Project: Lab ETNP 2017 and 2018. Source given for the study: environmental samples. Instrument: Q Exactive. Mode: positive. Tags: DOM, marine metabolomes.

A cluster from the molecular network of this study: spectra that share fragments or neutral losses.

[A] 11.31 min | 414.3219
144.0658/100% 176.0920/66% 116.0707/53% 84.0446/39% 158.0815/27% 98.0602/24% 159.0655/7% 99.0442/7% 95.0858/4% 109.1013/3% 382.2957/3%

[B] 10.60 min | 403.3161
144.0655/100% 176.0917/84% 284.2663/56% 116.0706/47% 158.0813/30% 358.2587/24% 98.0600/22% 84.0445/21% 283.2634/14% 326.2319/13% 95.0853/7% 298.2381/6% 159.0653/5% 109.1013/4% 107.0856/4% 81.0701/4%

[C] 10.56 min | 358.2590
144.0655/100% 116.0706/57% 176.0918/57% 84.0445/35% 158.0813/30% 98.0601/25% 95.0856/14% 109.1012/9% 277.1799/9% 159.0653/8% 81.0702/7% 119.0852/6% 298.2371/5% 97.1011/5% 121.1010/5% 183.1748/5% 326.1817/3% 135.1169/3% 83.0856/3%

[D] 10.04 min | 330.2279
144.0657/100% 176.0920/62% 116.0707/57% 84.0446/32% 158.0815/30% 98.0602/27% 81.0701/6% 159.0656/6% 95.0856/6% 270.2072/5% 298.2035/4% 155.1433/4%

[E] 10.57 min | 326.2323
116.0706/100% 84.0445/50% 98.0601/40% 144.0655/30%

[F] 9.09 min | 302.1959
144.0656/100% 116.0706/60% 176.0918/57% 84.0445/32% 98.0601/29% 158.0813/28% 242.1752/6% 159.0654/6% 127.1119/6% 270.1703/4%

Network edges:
A = F +C8H16 (112.1260)
D = F +C2H4 (28.0320)
C = F +C4H8 (56.0631)
B = F +C6H15N (101.1202)
A = E +C5H12O (88.0896)

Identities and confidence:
F: [M+H]+ of C15H27NO5: Glu-C10:0, CCCCCCCCCC(=O)NC(CCC(=O)O)C(=O)O, or an isomer much like it. Likely class: Carboxylic acids and derivatives.
A: Likely formula C23H43NO5 ([M+H]+, ion C23H44NO5+). Likely class: Carboxylic acids and derivatives.
D: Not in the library, but it fragments like aminoadipic-acid-C10:0 (CCCCCCCCCC(=O)NC(CCCC(=O)O)C(=O)O) offset by +14.0157 = +CH2. 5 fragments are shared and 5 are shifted. Formula C17H31NO5, [M+H]+. Reads as one more CH2 (methylated form or homolog). Treat the relationship as a lead only.
C: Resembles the [M+H]+ spectrum of aminoadipic-acid-C12:0 (CCCCCCCCCCCC(=O)NC(CCCC(=O)O)C(=O)O, m/z 344.2431); the precursor differs by +CH2. (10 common, 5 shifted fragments) Likely C19H35NO5, observed as [M+H]+. Suggests one more CH2 (methylated form or homolog). The scaffold is a hypothesis.
B: Likely formula C21H39NO5 ([M+NH4]+, ion C21H43N2O5+).
E: Fragment formulas: 116.0706 C5H10NO2+, 84.0445 C4H6NO+. Ion formula C18H32NO4+; adduct and structure open. Confidence 1.00.
